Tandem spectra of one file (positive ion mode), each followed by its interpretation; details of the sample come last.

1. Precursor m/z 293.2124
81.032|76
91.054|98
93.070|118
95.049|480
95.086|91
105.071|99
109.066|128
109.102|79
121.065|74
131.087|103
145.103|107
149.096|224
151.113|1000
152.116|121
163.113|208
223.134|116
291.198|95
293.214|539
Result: Composition C18H29O3+; not identified further. Confidence 1.00. Elutes at 6.2 min.
Peak formulas, by exact mass: 293.214 = C18H29O3+ precursor; 223.134 = C13H19O3+ loss of C5H10; 163.113 = C11H15O+ loss of C7H14O2; 151.113 = C10H15O+ loss of C8H14O2; 149.096 = C10H13O+ loss of C8H16O2; 145.103 = C11H13+ loss of C7H16O3; 131.087 = C10H11+ loss of C8H18O3; 121.065 = C8H9O+ loss of C10H20O2; 109.102 = C8H13+ loss of C10H16O3; 109.066 = C7H9O+ loss of C11H20O2; 105.071 = C8H9+ loss of C10H20O3; 95.086 = C7H11+ loss of C11H18O3; 95.049 = C6H7O+ loss of C12H22O2; 93.070 = C7H9+; 91.054 = C7H7+; 81.032 = C5H5O+

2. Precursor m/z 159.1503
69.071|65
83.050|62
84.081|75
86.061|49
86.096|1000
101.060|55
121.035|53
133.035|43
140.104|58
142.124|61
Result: C8H18N2O, seen as [M+H]+; assigned to C3:0 Cadaverine, CCC(=O)NCCCCCN. Confidence 0.93. Elutes at 0.3 min.
Ranked candidates for C8H18N2O [M+H]+: 0.93 C3:0 Cadaverine, CCC(=O)NCCCCCN; 0.07 other
Peak formulas, by exact mass: 142.124 = C8H16NO+ loss of NH3; 86.096 = C5H12N+ loss of C3H7NO; 86.061 = C4H8NO+ loss of C4H11N; 84.081 = C5H10N+ loss of C3H9NO; 83.050 = C5H7O+ loss of C3H12N2; 69.071 = C5H9+ loss of C3H10N2O

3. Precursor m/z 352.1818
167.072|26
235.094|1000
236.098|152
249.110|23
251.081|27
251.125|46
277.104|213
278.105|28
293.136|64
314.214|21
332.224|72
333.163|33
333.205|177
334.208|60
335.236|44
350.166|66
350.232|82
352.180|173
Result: Best formula C21H22FN3O as [M+H]+; not identified further. Elutes at 3.9 min.
Peak formulas, by exact mass: 352.180 = C21H23FN3O+ precursor; 293.136 = C20H18FO+ loss of CH5N3; 277.104 = C19H14FO+ loss of C2H9N3; 251.125 = C18H16F+ loss of C3H7N3O; 235.094 = C17H12F+ loss of C4H11N3O

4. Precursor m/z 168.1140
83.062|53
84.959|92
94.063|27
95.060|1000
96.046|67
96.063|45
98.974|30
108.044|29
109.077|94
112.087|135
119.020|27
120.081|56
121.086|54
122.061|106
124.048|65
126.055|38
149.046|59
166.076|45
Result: Ion C8H14N3O+, likely [M+H]+ of C8H13N3O; structure open. Confidence 0.94. Elutes at 0.3 min.
Peak formulas, by exact mass: 122.061 = C7H8NO+ loss of CH6N2; 112.087 = C5H10N3+ loss of C3H4O; 109.077 = C6H9N2+ loss of C2H5NO; 96.046 = C5H6NO+ loss of C3H8N2; 95.060 = C5H7N2+ loss of C3H7NO; 83.062 = C4H7N2+ loss of C4H7NO

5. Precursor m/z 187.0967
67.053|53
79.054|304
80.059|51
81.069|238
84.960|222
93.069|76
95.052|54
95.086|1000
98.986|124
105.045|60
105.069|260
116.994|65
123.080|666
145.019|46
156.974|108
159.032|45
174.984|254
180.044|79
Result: Ion C9H15O4+, likely [M+H]+ of C9H14O4; structure open. Confidence 0.95. Elutes at 2.6 min.
Peak formulas, by exact mass: 123.080 = C8H11O+ loss of CH2O2 + H2O; 105.069 = C8H9+ loss of CH6O4; 95.086 = C7H11+ loss of C2H4O4; 93.069 = C7H9+ loss of C2H6O4; 81.069 = C6H9+ loss of C3H6O4; 79.054 = C6H7+ loss of C3H8O4; 67.053 = C5H7+ loss of C4H8O4

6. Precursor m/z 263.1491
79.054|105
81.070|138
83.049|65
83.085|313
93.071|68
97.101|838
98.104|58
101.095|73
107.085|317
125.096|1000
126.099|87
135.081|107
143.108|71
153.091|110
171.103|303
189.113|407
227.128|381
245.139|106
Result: [M+H]+ of C12H22O6. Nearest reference: MG 9:1;O2; the fit is partial. The places of the oxygens and of any double bond are not determined. Elutes at 3.4 min.
Peak formulas, by exact mass: 245.139 = C12H21O5+ loss of H2O; 227.128 = C12H19O4+ loss of 2 H2O; 189.113 = C9H17O4+ loss of C3H6O2; 171.103 = C9H15O3+ loss of C3H8O3; 153.091 = C9H13O2+ loss of C3H10O4; 143.108 = C8H15O2+ loss of C4H8O4; 135.081 = C9H11O+ loss of C3H12O5; 125.096 = C8H13O+ loss of C4H10O5; 107.085 = C8H11+ loss of C4H12O6; 97.101 = C7H13+ loss of C5H10O6; 93.071 = C7H9+ loss of C5H14O6; 83.085 = C6H11+ loss of C6H12O6; 83.049 = C5H7O+ loss of C7H16O5; 81.070 = C6H9+ loss of C6H14O6; 79.054 = C6H7+ loss of C6H16O6

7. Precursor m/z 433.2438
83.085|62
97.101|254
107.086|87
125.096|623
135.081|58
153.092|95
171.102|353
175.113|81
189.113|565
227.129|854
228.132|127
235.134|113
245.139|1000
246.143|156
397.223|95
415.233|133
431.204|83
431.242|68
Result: Tentative composition C21H37O9+. Elutes at 4.8 min.
Peak formulas, by exact mass: 415.233 = C21H35O8+ loss of H2O; 397.223 = C21H33O7+ loss of 2 H2O; 245.139 = C12H21O5+ loss of C9H16O4; 235.134 = C14H19O3+ loss of C7H18O6; 227.129 = C12H19O4+; 189.113 = C9H17O4+; 175.113 = C12H15O+; 171.102 = C9H15O3+; 153.092 = C9H13O2+; 135.081 = C9H11O+; 125.096 = C8H13O+; 107.086 = C8H11+; 97.101 = C7H13+; 83.085 = C6H11+

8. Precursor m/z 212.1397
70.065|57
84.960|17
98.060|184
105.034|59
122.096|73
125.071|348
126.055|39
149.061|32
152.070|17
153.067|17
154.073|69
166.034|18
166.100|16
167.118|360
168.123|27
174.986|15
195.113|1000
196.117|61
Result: Composition C10H18N3O2+; not identified further. Confidence 0.99. Elutes at 0.4 min.
Ranked candidates: 0.21 NCCCC1NC(=O)C2CCCN2C1=O as [M+H]+; 0.06 3,6-bis(prop-2-enyl)piperazine-2,5-dione, C=CCC1NC(=O)C(CC=C)NC1=O as [M+NH4]+; 0.05 C=CCC1NC(=O)C2CCCN2C1=O as [M+NH4]+; 0.03 O=C1C2CCCN2C(=O)C2CCCN12 as [M+NH4]+; 0.65 other
Peak formulas, by exact mass: 195.113 = C10H15N2O2+ loss of NH3; 167.118 = C9H15N2O+ loss of CH3NO; 125.071 = C6H9N2O+ loss of C4H9NO; 122.096 = C8H12N+ loss of C2H6N2O2; 105.034 = C7H5O+ loss of C3H13N3O; 98.060 = C5H8NO+ loss of C5H10N2O; 70.065 = C4H8N+ loss of C6H10N2O2

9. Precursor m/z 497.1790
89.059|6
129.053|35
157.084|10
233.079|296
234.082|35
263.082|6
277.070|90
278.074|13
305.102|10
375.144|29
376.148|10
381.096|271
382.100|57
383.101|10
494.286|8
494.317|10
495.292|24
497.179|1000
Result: Ion C25H30NaO9+, likely [M+Na]+ of C25H30O9; structure open. Likely class: Benzene and substituted derivatives. Confidence 0.90. Elutes at 5.7 min.
Peak formulas, by exact mass: 497.179 = C25H30NaO9+ precursor; 381.096 = C19H18NaO7+ loss of C6H12O2; 129.053 = C4H10NaO3+

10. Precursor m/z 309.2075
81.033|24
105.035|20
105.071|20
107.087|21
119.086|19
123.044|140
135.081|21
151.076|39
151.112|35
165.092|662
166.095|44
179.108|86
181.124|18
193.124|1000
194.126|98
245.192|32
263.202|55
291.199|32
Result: Composition C18H29O4+; not identified further. Confidence 1.00. Elutes at 6.4 min.
Peak formulas, by exact mass: 263.202 = C17H27O2+ loss of CH2O2; 193.124 = C12H17O2+ loss of C6H12O2; 179.108 = C11H15O2+ loss of C7H14O2; 165.092 = C10H13O2+ loss of C8H16O2; 123.044 = C7H7O2+ loss of C11H22O2

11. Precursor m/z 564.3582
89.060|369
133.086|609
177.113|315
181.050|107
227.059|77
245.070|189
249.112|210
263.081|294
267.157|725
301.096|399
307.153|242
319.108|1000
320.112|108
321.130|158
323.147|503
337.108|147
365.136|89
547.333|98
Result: Composition C24H54NO13+; not identified further. Confidence 1.00. Elutes at 3.3 min.
Peak formulas, by exact mass: 547.333 = C24H51O13+ loss of NH3; 307.153 = C17H23O5+; 267.157 = C15H23O4+; 249.112 = C14H17O4+; 181.050 = C9H9O4+; 177.113 = C8H17O4+; 133.086 = C6H13O3+; 89.060 = C4H9O2+

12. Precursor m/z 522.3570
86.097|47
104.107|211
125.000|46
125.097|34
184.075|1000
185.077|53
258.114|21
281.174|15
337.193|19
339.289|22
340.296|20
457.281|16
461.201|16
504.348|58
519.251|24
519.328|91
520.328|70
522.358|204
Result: Level 3: LPC 18:1 | C26H52NO7P | [M+H]+. The chain is known only by its carbons and double bonds. Elutes at 6.6 min.
Peak formulas, by exact mass: 522.358 = C26H53NO7P+ precursor; 504.348 = C26H51NO6P+ loss of H2O; 125.000 = C2H6O4P+; 104.107 = C5H14NO+; 86.097 = C5H12N+

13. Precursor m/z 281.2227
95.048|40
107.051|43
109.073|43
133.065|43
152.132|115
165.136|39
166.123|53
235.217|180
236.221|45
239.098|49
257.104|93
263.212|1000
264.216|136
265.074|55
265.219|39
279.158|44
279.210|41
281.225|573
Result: Ion C16H29N2O2+, likely [M+H]+ of C16H28N2O2; structure open. Confidence 0.94. Elutes at 4.1 min.
Peak formulas, by exact mass: 281.225 = C16H29N2O2+ precursor; 263.212 = C16H27N2O+ loss of H2O; 235.217 = C15H27N2+ loss of CH2O2; 166.123 = C10H16NO+ loss of C6H13NO; 133.065 = C9H9O+ loss of C7H20N2O; 107.051 = C7H7O+ loss of C9H22N2O; 95.048 = C6H7O+ loss of C10H22N2O

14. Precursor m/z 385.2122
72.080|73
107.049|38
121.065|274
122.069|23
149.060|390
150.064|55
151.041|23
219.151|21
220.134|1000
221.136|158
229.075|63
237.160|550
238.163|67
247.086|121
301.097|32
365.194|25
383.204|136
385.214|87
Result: Composition C22H29N2O4+; not identified further. Confidence 0.99. Elutes at 3.8 min.
Peak formulas, by exact mass: 385.214 = C22H29N2O4+ precursor; 237.160 = C13H21N2O2+ loss of C9H8O2; 220.134 = C13H18NO2+ loss of C9H11NO2; 149.060 = C9H9O2+; 121.065 = C8H9O+; 72.080 = C4H10N+

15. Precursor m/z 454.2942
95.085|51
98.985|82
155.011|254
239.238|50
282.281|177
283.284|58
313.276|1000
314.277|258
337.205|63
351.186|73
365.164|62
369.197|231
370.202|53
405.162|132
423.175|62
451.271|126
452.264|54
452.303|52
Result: Lipid: LPE 16:0 (C21H44NO7P, [M+H]+). The spectrum gives chain length, not branching or attachment site. Elutes at 6.4 min.
Peak formulas, by exact mass: 313.276 = C19H37O3+ loss of C2H8NO4P; 282.281 = C18H36NO+ loss of C3H9O6P; 239.238 = C16H31O+; 98.985 = H4O4P+; 95.085 = C7H11+

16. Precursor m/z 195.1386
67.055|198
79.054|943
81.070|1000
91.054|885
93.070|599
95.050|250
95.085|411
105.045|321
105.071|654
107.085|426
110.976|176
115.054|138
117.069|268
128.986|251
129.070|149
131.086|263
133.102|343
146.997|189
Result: Composition C12H19O2+; not identified further. Confidence 1.00. Elutes at 4.7 min.
Peak formulas, by exact mass: 133.102 = C10H13+ loss of C2H6O2; 131.086 = C10H11+ loss of C2H8O2; 129.070 = C10H9+ loss of C2H10O2; 117.069 = C9H9+ loss of C3H10O2; 115.054 = C9H7+ loss of C3H12O2; 107.085 = C8H11+ loss of C4H8O2; 105.071 = C8H9+ loss of C4H10O2; 95.085 = C7H11+ loss of C5H8O2; 95.050 = C6H7O+ loss of C6H12O; 93.070 = C7H9+ loss of C5H10O2; 91.054 = C7H7+ loss of C5H12O2; 81.070 = C6H9+ loss of C6H10O2; 79.054 = C6H7+ loss of C6H12O2; 67.055 = C5H7+ loss of C7H12O2

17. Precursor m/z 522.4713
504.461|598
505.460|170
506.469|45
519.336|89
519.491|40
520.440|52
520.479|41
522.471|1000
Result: Level 4: C29H65NO4P+. Elutes at 11.7 min.
Peak formulas, by exact mass: 522.471 = C29H65NO4P+ precursor; 504.461 = C29H63NO3P+ loss of H2O

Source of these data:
Organism or sample type: Homo sapiens
Acquired on: impact
Method: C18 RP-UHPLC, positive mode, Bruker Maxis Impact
Material: Urine
Data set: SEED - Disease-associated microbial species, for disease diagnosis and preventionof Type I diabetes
